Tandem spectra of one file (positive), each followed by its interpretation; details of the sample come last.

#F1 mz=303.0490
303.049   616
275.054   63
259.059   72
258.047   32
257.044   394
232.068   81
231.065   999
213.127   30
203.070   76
The ion is C15H11O7+. Confidence 1.00. Eluted at 3.5 min.
Peak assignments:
  m/z 203.070 C12H11O3+ (C3O4 lost)
  m/z 231.065 C13H11O4+ (C2O3 lost)
  m/z 257.044 C14H9O5+ (CH2O2 lost)
  m/z 259.059 C14H11O5+ (CO2 lost)
  m/z 275.054 C14H11O6+ (CO lost)
  m/z 303.049 C15H11O7+ (precursor)

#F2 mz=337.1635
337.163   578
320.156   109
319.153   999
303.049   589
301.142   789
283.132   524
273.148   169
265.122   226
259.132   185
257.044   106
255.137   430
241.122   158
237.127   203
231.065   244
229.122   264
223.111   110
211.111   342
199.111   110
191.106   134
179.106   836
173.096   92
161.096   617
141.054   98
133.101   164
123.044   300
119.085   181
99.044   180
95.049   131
Tentative composition C18H25O6+. Confidence 0.56. Eluted at 3.5 min.
Peak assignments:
  m/z 95.049 C6H7O+
  m/z 99.044 C5H7O2+
  m/z 119.085 C9H11+
  m/z 123.044 C7H7O2+
  m/z 133.101 C10H13+
  m/z 141.054 C7H9O3+
  m/z 161.096 C11H13O+
  m/z 173.096 C12H13O+
  m/z 179.106 C11H15O2+
  m/z 191.106 C12H15O2+
  m/z 199.111 C14H15O+
  m/z 211.111 C15H15O+
  m/z 223.111 C16H15O+
  m/z 229.122 C15H17O2+
  m/z 237.127 C17H17O+
  m/z 241.122 C16H17O2+ (C2H8O4 lost)
  m/z 255.137 C17H19O2+ (CH6O4 lost)
  m/z 259.132 C16H19O3+ (C2H6O3 lost)
  m/z 265.122 C18H17O2+ (H8O4 lost)
  m/z 273.148 C17H21O3+ (CH2O2 + H2O lost)
  m/z 283.132 C18H19O3+ (3 H2O lost)
  m/z 301.142 C18H21O4+ (2 H2O lost)
  m/z 319.153 C18H23O5+ (H2O lost)
  m/z 337.163 C18H25O6+ (precursor)

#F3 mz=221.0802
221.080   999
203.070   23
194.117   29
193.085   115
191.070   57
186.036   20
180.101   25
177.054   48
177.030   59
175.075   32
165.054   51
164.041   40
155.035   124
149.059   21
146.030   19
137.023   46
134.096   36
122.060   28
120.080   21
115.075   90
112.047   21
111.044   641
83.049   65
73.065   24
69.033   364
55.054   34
The ion is C12H13O4+. Confidence 0.99. Eluted at 3.5 min.
Peak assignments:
  m/z 55.054 C4H7+
  m/z 69.033 C4H5O+
  m/z 83.049 C5H7O+
  m/z 111.044 C6H7O2+
  m/z 137.023 C7H5O3+ (C5H8O lost)
  m/z 165.054 C9H9O3+ (C3H4O lost)
  m/z 175.075 C11H11O2+ (CH2O2 lost)
  m/z 177.054 C10H9O3+ (C2H4O lost)
  m/z 191.070 C11H11O3+ (CH2O lost)
  m/z 193.085 C11H13O3+ (CO lost)
  m/z 221.080 C12H13O4+ (precursor)

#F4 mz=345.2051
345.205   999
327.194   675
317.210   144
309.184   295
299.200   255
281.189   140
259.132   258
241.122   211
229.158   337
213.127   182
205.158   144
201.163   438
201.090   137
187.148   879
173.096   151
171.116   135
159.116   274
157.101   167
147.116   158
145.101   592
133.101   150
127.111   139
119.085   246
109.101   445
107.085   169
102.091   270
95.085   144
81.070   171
The ion is C21H29O4+. Confidence 1.00. Eluted at 3.5 min.
Peak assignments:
  m/z 81.070 C6H9+
  m/z 95.085 C7H11+
  m/z 107.085 C8H11+
  m/z 109.101 C8H13+
  m/z 119.085 C9H11+
  m/z 127.111 C8H15O+
  m/z 133.101 C10H13+
  m/z 145.101 C11H13+
  m/z 147.116 C11H15+
  m/z 157.101 C12H13+
  m/z 159.116 C12H15+
  m/z 171.116 C13H15+
  m/z 173.096 C12H13O+
  m/z 187.148 C14H19+
  m/z 201.090 C13H13O2+
  m/z 201.163 C15H21+
  m/z 205.158 C14H21O+
  m/z 213.127 C15H17O+
  m/z 229.158 C16H21O+
  m/z 241.122 C16H17O2+
  m/z 259.132 C16H19O3+ (C5H10O lost)
  m/z 281.189 C20H25O+ (CH2O2 + H2O lost)
  m/z 299.200 C20H27O2+ (CH2O2 lost)
  m/z 309.184 C21H25O2+ (2 H2O lost)
  m/z 317.210 C20H29O3+ (CO lost)
  m/z 327.194 C21H27O3+ (H2O lost)
  m/z 345.205 C21H29O4+ (precursor)

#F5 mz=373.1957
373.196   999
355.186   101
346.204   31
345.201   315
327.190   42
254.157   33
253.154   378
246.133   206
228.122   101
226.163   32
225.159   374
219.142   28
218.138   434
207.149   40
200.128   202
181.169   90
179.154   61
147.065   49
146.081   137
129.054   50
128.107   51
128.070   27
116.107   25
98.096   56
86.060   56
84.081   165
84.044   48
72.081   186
Likely formula C17H28N2O7 ([M+H]+, ion C17H29N2O7+). Confidence 0.85. Eluted at 3.1 min.
Peak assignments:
  m/z 72.081 C4H10N+
  m/z 84.044 C4H6NO+
  m/z 84.081 C5H10N+
  m/z 86.060 C4H8NO+
  m/z 98.096 C6H12N+
  m/z 116.107 C6H14NO+
  m/z 128.070 C6H10NO2+
  m/z 128.107 C7H14NO+
  m/z 129.054 C6H9O3+
  m/z 146.081 C6H12NO3+
  m/z 147.065 C6H11O4+
  m/z 179.154 C11H19N2+
  m/z 181.169 C11H21N2+
  m/z 200.128 C10H18NO3+
  m/z 207.149 C12H19N2O+
  m/z 218.138 C10H20NO4+
  m/z 225.159 C12H21N2O2+
  m/z 228.122 C11H18NO4+
  m/z 246.133 C11H20NO5+
  m/z 253.154 C13H21N2O3+
  m/z 327.190 C16H27N2O5+ (CH2O2 lost)
  m/z 345.201 C16H29N2O6+ (CO lost)
  m/z 355.186 C17H27N2O6+ (H2O lost)
  m/z 373.196 C17H29N2O7+ (precursor)

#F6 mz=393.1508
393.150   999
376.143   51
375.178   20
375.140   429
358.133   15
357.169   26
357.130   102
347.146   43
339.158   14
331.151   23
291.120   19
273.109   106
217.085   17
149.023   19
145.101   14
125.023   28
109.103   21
Likely formula C18H26O8 ([M+Na]+, ion C18H26NaO8+). Confidence 0.97. Eluted at 3.5 min.
Peak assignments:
  m/z 125.023 C6H5O3+
  m/z 149.023 C8H5O3+
  m/z 217.085 C13H13O3+
  m/z 273.109 C14H18NaO4+
  m/z 291.120 C14H20NaO5+
  m/z 331.151 C17H24NaO5+ (CH2O3 lost)
  m/z 347.146 C17H24NaO6+ (CH2O2 lost)
  m/z 375.140 C18H24NaO7+ (H2O lost)
  m/z 393.150 C18H26NaO8+ (precursor)

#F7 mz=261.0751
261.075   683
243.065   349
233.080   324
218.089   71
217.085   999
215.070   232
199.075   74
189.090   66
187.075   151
The ion is C14H13O5+. Confidence 1.00. Eluted at 3.5 min.
Peak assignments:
  m/z 187.075 C12H11O2+ (C2H2O3 lost)
  m/z 189.090 C12H13O2+ (C2O3 lost)
  m/z 199.075 C13H11O2+ (CH2O3 lost)
  m/z 215.070 C13H11O3+ (CH2O2 lost)
  m/z 217.085 C13H13O3+ (CO2 lost)
  m/z 233.080 C13H13O4+ (CO lost)
  m/z 243.065 C14H11O4+ (H2O lost)
  m/z 261.075 C14H13O5+ (precursor)

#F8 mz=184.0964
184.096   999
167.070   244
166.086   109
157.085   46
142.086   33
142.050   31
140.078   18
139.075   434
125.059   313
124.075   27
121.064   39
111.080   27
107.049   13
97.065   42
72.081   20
The ion is C9H14NO3+. Confidence 1.00. Eluted at 3.2 min.
Peak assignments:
  m/z 72.081 C4H10N+
  m/z 97.065 C6H9O+ (C3H5NO2 lost)
  m/z 111.080 C7H11O+ (C2H3NO2 lost)
  m/z 121.064 C8H9O+ (CH5NO2 lost)
  m/z 124.075 C7H10NO+ (C2H4O2 lost)
  m/z 125.059 C7H9O2+ (C2H5NO lost)
  m/z 139.075 C8H11O2+ (CH3NO lost)
  m/z 142.050 C6H8NO3+ (C3H6 lost)
  m/z 142.086 C7H12NO2+ (C2H2O lost)
  m/z 157.085 C8H13O3+ (HCN lost)
  m/z 166.086 C9H12NO2+ (H2O lost)
  m/z 167.070 C9H11O3+ (NH3 lost)
  m/z 184.096 C9H14NO3+ (precursor)

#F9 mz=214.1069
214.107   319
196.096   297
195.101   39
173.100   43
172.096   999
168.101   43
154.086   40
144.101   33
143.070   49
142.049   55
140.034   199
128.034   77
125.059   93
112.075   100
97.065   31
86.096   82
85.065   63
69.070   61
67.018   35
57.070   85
Likely formula C10H15NO4 ([M+H]+, ion C10H16NO4+). Confidence 0.86. Eluted at 3.4 min.
Peak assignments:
  m/z 57.070 C4H9+
  m/z 69.070 C5H9+
  m/z 85.065 C5H9O+
  m/z 86.096 C5H12N+
  m/z 112.075 C6H10NO+
  m/z 125.059 C7H9O2+ (C3H7NO2 lost)
  m/z 128.034 C5H6NO3+ (C5H10O lost)
  m/z 140.034 C6H6NO3+ (C4H10O lost)
  m/z 142.049 C6H8NO3+ (C4H8O lost)
  m/z 143.070 C7H11O3+ (C3H5NO lost)
  m/z 168.101 C9H14NO2+ (CH2O2 lost)
  m/z 172.096 C8H14NO3+ (C2H2O lost)
  m/z 196.096 C10H14NO3+ (H2O lost)
  m/z 214.107 C10H16NO4+ (precursor)

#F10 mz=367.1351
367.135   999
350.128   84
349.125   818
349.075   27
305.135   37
Likely formula C16H24O8 ([M+Na]+, ion C16H24NaO8+). Confidence 0.99. Eluted at 3.2 min.
Peak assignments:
  m/z 305.135 C15H22NaO5+ (CH2O3 lost)
  m/z 349.125 C16H22NaO7+ (H2O lost)
  m/z 367.135 C16H24NaO8+ (precursor)

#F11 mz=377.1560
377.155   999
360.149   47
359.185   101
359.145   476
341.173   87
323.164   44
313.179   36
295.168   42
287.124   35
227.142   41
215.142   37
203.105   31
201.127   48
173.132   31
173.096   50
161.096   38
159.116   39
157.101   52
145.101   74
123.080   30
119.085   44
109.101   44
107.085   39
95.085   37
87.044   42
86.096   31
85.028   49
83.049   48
Likely formula C18H26O7 ([M+Na]+, ion C18H26NaO7+). Confidence 0.92. Eluted at 3.4 min.
Peak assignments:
  m/z 83.049 C5H7O+
  m/z 85.028 C4H5O2+
  m/z 87.044 C4H7O2+
  m/z 95.085 C7H11+
  m/z 107.085 C8H11+
  m/z 109.101 C8H13+
  m/z 119.085 C9H11+
  m/z 123.080 C8H11O+
  m/z 145.101 C11H13+
  m/z 157.101 C12H13+
  m/z 159.116 C12H15+
  m/z 161.096 C11H13O+
  m/z 173.096 C12H13O+
  m/z 173.132 C13H17+
  m/z 201.127 C14H17O+
  m/z 203.105 C13H15O2+
  m/z 215.142 C15H19O+
  m/z 227.142 C16H19O+
  m/z 287.124 C15H20NaO4+ (C3H6O3 lost)
  m/z 359.145 C18H24NaO6+ (H2O lost)
  m/z 377.155 C18H26NaO7+ (precursor)

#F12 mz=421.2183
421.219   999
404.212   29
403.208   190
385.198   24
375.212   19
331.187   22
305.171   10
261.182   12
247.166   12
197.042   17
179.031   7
Likely formula C21H34O7 ([M+Na]+, ion C21H34NaO7+). Confidence 0.95. Eluted at 3.5 min.
Peak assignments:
  m/z 197.042 C7H10NaO5+
  m/z 247.166 C14H24NaO2+
  m/z 261.182 C15H26NaO2+
  m/z 305.171 C16H26NaO4+
  m/z 331.187 C18H28NaO4+ (C3H6O3 lost)
  m/z 375.212 C20H32NaO5+ (CH2O2 lost)
  m/z 403.208 C21H32NaO6+ (H2O lost)
  m/z 421.219 C21H34NaO7+ (precursor)

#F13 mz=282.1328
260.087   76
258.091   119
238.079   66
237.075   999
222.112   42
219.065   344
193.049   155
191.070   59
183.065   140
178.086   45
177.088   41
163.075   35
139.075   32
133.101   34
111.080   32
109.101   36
Likely formula C14H16O5 ([M+NH4]+, ion C14H20NO5+). Confidence 0.94. Eluted at 3.4 min.
Peak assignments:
  m/z 178.086 C10H12NO2+
  m/z 183.065 C9H11O4+ (C5H9NO lost)
  m/z 191.070 C11H11O3+ (C3H9NO2 lost)
  m/z 193.049 C10H9O4+ (C4H11NO lost)
  m/z 219.065 C12H11O4+ (C2H9NO lost)
  m/z 222.112 C12H16NO3+ (C2H4O2 lost)
  m/z 237.075 C12H13O5+ (C2H7N lost)

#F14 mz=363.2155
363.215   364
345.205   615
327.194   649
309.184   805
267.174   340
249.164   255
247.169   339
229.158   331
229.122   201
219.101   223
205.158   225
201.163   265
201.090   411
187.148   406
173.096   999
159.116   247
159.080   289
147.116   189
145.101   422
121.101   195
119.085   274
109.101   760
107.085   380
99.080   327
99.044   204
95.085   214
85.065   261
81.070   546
The ion is C21H31O5+. Confidence 0.99. Eluted at 3.5 min.
Peak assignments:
  m/z 81.070 C6H9+
  m/z 85.065 C5H9O+
  m/z 95.085 C7H11+
  m/z 99.044 C5H7O2+
  m/z 99.080 C6H11O+
  m/z 107.085 C8H11+
  m/z 109.101 C8H13+
  m/z 119.085 C9H11+
  m/z 121.101 C9H13+
  m/z 145.101 C11H13+
  m/z 147.116 C11H15+
  m/z 159.080 C11H11O+
  m/z 159.116 C12H15+
  m/z 173.096 C12H13O+
  m/z 187.148 C14H19+
  m/z 201.090 C13H13O2+
  m/z 201.163 C15H21+
  m/z 205.158 C14H21O+
  m/z 219.101 C13H15O3+
  m/z 229.122 C15H17O2+
  m/z 229.158 C16H21O+
  m/z 247.169 C16H23O2+
  m/z 249.164 C19H21+
  m/z 267.174 C19H23O+ (C2H8O4 lost)
  m/z 309.184 C21H25O2+ (3 H2O lost)
  m/z 327.194 C21H27O3+ (2 H2O lost)
  m/z 345.205 C21H29O4+ (H2O lost)
  m/z 363.215 C21H31O5+ (precursor)

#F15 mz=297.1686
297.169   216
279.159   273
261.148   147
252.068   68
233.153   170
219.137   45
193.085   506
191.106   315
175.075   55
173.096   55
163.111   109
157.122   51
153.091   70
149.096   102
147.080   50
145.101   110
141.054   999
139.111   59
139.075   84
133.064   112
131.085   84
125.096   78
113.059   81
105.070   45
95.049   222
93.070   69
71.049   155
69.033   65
The ion is C16H25O5+. Confidence 1.00. Eluted at 3.4 min.
Peak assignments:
  m/z 69.033 C4H5O+
  m/z 71.049 C4H7O+
  m/z 93.070 C7H9+
  m/z 95.049 C6H7O+
  m/z 105.070 C8H9+
  m/z 113.059 C6H9O2+
  m/z 125.096 C8H13O+
  m/z 131.085 C10H11+
  m/z 133.064 C9H9O+
  m/z 139.075 C8H11O2+
  m/z 139.111 C9H15O+
  m/z 141.054 C7H9O3+
  m/z 145.101 C11H13+
  m/z 147.080 C10H11O+
  m/z 149.096 C10H13O+
  m/z 153.091 C9H13O2+
  m/z 157.122 C9H17O2+
  m/z 163.111 C11H15O+
  m/z 191.106 C12H15O2+
  m/z 193.085 C11H13O3+
  m/z 219.137 C14H19O2+ (C2H6O3 lost)
  m/z 233.153 C15H21O2+ (CH2O2 + H2O lost)
  m/z 261.148 C16H21O3+ (2 H2O lost)
  m/z 279.159 C16H23O4+ (H2O lost)
  m/z 297.169 C16H25O5+ (precursor)

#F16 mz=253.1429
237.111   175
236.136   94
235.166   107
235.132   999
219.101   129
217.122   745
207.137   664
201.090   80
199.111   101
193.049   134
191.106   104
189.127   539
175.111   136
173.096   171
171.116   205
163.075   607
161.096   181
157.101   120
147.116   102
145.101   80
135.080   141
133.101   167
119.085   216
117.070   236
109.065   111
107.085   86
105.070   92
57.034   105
Likely formula C14H20O4 ([M+H]+, ion C14H21O4+). Confidence 0.96. Eluted at 3.5 min.
Peak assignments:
  m/z 57.034 C3H5O+
  m/z 105.070 C8H9+
  m/z 107.085 C8H11+
  m/z 109.065 C7H9O+
  m/z 117.070 C9H9+
  m/z 119.085 C9H11+
  m/z 133.101 C10H13+
  m/z 135.080 C9H11O+
  m/z 145.101 C11H13+
  m/z 147.116 C11H15+
  m/z 157.101 C12H13+ (C2H8O4 lost)
  m/z 161.096 C11H13O+ (C3H8O3 lost)
  m/z 163.075 C10H11O2+ (C4H10O2 lost)
  m/z 171.116 C13H15+ (CH6O4 lost)
  m/z 173.096 C12H13O+ (C2H8O3 lost)
  m/z 175.111 C12H15O+ (C2H6O3 lost)
  m/z 189.127 C13H17O+ (CH2O2 + H2O lost)
  m/z 191.106 C12H15O2+ (C2H6O2 lost)
  m/z 199.111 C14H15O+ (3 H2O lost)
  m/z 201.090 C13H13O2+ (CH8O2 lost)
  m/z 207.137 C13H19O2+ (CH2O2 lost)
  m/z 217.122 C14H17O2+ (2 H2O lost)
  m/z 219.101 C13H15O3+ (CH6O lost)
  m/z 235.132 C14H19O3+ (H2O lost)
  m/z 237.111 C13H17O4+ (CH4 lost)

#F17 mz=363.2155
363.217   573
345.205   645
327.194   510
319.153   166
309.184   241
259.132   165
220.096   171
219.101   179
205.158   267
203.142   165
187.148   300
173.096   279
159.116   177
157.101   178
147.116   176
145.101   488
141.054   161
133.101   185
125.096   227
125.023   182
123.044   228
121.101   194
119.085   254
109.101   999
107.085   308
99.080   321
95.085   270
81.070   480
The ion is C21H31O5+. Confidence 1.00. Eluted at 3.3 min.
Peak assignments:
  m/z 81.070 C6H9+
  m/z 95.085 C7H11+
  m/z 99.080 C6H11O+
  m/z 107.085 C8H11+
  m/z 109.101 C8H13+
  m/z 119.085 C9H11+
  m/z 121.101 C9H13+
  m/z 123.044 C7H7O2+
  m/z 125.023 C6H5O3+
  m/z 125.096 C8H13O+
  m/z 133.101 C10H13+
  m/z 141.054 C7H9O3+
  m/z 145.101 C11H13+
  m/z 147.116 C11H15+
  m/z 157.101 C12H13+
  m/z 159.116 C12H15+
  m/z 173.096 C12H13O+
  m/z 187.148 C14H19+
  m/z 203.142 C14H19O+
  m/z 205.158 C14H21O+
  m/z 219.101 C13H15O3+
  m/z 259.132 C16H19O3+
  m/z 309.184 C21H25O2+ (3 H2O lost)
  m/z 319.153 C18H23O5+ (C3H8 lost)
  m/z 327.194 C21H27O3+ (2 H2O lost)
  m/z 345.205 C21H29O4+ (H2O lost)
  m/z 363.217 C21H31O5+ (precursor)

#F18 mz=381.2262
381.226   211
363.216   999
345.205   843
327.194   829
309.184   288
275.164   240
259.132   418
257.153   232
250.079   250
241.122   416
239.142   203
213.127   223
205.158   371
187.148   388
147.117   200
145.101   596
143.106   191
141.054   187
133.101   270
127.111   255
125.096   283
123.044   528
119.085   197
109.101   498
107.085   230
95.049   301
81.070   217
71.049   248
The ion is C21H33O6+. Confidence 0.99. Eluted at 3.2 min.
Peak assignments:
  m/z 71.049 C4H7O+
  m/z 81.070 C6H9+
  m/z 95.049 C6H7O+
  m/z 107.085 C8H11+
  m/z 109.101 C8H13+
  m/z 119.085 C9H11+
  m/z 123.044 C7H7O2+
  m/z 125.096 C8H13O+
  m/z 127.111 C8H15O+
  m/z 133.101 C10H13+
  m/z 141.054 C7H9O3+
  m/z 143.106 C8H15O2+
  m/z 145.101 C11H13+
  m/z 147.117 C11H15+
  m/z 187.148 C14H19+
  m/z 205.158 C14H21O+
  m/z 275.164 C17H23O3+
  m/z 309.184 C21H25O2+ (H8O4 lost)
  m/z 327.194 C21H27O3+ (3 H2O lost)
  m/z 345.205 C21H29O4+ (2 H2O lost)
  m/z 363.216 C21H31O5+ (H2O lost)
  m/z 381.226 C21H33O6+ (precursor)

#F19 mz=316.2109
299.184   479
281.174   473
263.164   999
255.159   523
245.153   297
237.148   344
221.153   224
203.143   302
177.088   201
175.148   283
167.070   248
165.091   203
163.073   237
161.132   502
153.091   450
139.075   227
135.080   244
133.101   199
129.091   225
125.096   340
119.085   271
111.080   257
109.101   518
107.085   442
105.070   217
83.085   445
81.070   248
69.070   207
The ion is C16H30NO5+. Confidence 1.00. Eluted at 3.4 min.
Peak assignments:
  m/z 69.070 C5H9+
  m/z 81.070 C6H9+
  m/z 83.085 C6H11+
  m/z 105.070 C8H9+
  m/z 107.085 C8H11+
  m/z 109.101 C8H13+
  m/z 111.080 C7H11O+
  m/z 119.085 C9H11+
  m/z 125.096 C8H13O+
  m/z 129.091 C7H13O2+
  m/z 133.101 C10H13+
  m/z 135.080 C9H11O+
  m/z 139.075 C8H11O2+
  m/z 153.091 C9H13O2+
  m/z 161.132 C12H17+
  m/z 165.091 C10H13O2+
  m/z 167.070 C9H11O3+
  m/z 175.148 C13H19+
  m/z 203.143 C14H19O+
  m/z 221.153 C14H21O2+ (C2H9NO3 lost)
  m/z 237.148 C14H21O3+ (C2H9NO2 lost)
  m/z 245.153 C16H21O2+ (H9NO3 lost)
  m/z 255.159 C14H23O4+ (C2H7NO lost)
  m/z 263.164 C16H23O3+ (2 H2O + NH3 lost)
  m/z 281.174 C16H25O4+ (H2O + NH3 lost)
  m/z 299.184 C16H27O5+ (NH3 lost)

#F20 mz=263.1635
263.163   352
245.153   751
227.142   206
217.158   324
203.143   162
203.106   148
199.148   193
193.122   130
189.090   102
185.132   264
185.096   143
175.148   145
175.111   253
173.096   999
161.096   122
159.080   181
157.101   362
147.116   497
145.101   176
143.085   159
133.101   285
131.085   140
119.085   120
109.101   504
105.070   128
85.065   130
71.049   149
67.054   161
The ion is C16H23O3+. Confidence 1.00. Eluted at 3.2 min.
Peak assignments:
  m/z 67.054 C5H7+
  m/z 71.049 C4H7O+
  m/z 85.065 C5H9O+
  m/z 105.070 C8H9+
  m/z 109.101 C8H13+
  m/z 119.085 C9H11+
  m/z 131.085 C10H11+
  m/z 133.101 C10H13+
  m/z 143.085 C11H11+
  m/z 145.101 C11H13+
  m/z 147.116 C11H15+
  m/z 157.101 C12H13+
  m/z 159.080 C11H11O+
  m/z 161.096 C11H13O+
  m/z 173.096 C12H13O+ (C4H10O2 lost)
  m/z 175.111 C12H15O+ (C4H8O2 lost)
  m/z 175.148 C13H19+ (C3H4O3 lost)
  m/z 185.096 C13H13O+ (C3H10O2 lost)
  m/z 185.132 C14H17+ (C2H6O3 lost)
  m/z 189.090 C12H13O2+ (C4H10O lost)
  m/z 193.122 C12H17O2+ (C4H6O lost)
  m/z 199.148 C15H19+ (CH2O2 + H2O lost)
  m/z 203.106 C13H15O2+ (C3H8O lost)
  m/z 203.143 C14H19O+ (C2H4O2 lost)
  m/z 217.158 C15H21O+ (CH2O2 lost)
  m/z 227.142 C16H19O+ (2 H2O lost)
  m/z 245.153 C16H21O2+ (H2O lost)
  m/z 263.163 C16H23O3+ (precursor)

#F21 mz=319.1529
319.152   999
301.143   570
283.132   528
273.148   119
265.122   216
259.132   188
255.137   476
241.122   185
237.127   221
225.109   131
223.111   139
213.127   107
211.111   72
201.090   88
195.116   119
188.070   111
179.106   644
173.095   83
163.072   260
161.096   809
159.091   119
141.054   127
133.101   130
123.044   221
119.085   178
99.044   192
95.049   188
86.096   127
Ion C18H23O5+; neutral C18H22O5, RDBE 8; structure open. Eluted at 3.1 min.
Peak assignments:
  m/z 95.049 C6H7O+
  m/z 99.044 C5H7O2+
  m/z 119.085 C9H11+
  m/z 123.044 C7H7O2+
  m/z 133.101 C10H13+
  m/z 141.054 C7H9O3+
  m/z 161.096 C11H13O+
  m/z 173.095 C12H13O+
  m/z 179.106 C11H15O2+
  m/z 195.116 C15H15+
  m/z 201.090 C13H13O2+
  m/z 211.111 C15H15O+
  m/z 213.127 C15H17O+
  m/z 223.111 C16H15O+ (C2H8O4 lost)
  m/z 237.127 C17H17O+ (CH6O4 lost)
  m/z 241.122 C16H17O2+ (C2H6O3 lost)
  m/z 255.137 C17H19O2+ (CH2O2 + H2O lost)
  m/z 259.132 C16H19O3+ (C2H4O2 lost)
  m/z 265.122 C18H17O2+ (3 H2O lost)
  m/z 273.148 C17H21O3+ (CH2O2 lost)
  m/z 283.132 C18H19O3+ (2 H2O lost)
  m/z 301.143 C18H21O4+ (H2O lost)
  m/z 319.152 C18H23O5+ (precursor)

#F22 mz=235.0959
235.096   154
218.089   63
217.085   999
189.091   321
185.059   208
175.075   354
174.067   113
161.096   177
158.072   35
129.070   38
Likely formula C13H14O4 ([M+H]+, ion C13H15O4+). Confidence 0.94. Eluted at 3.5 min.
Peak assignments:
  m/z 161.096 C11H13O+ (C2H2O3 lost)
  m/z 174.067 C11H10O2+•
  m/z 175.075 C11H11O2+ (C2H4O2 lost)
  m/z 185.059 C12H9O2+ (CH6O2 lost)
  m/z 189.091 C12H13O2+ (CH2O2 lost)
  m/z 217.085 C13H13O3+ (H2O lost)
  m/z 235.096 C13H15O4+ (precursor)

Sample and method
Species: Alternaria
Instrument: Q Exactive
Preparation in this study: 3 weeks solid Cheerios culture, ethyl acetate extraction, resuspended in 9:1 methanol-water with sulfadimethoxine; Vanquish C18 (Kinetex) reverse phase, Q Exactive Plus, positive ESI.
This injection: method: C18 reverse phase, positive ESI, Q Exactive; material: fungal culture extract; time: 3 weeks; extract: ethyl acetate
Data set: Chemical and Genetic Fungal Diversity
Repository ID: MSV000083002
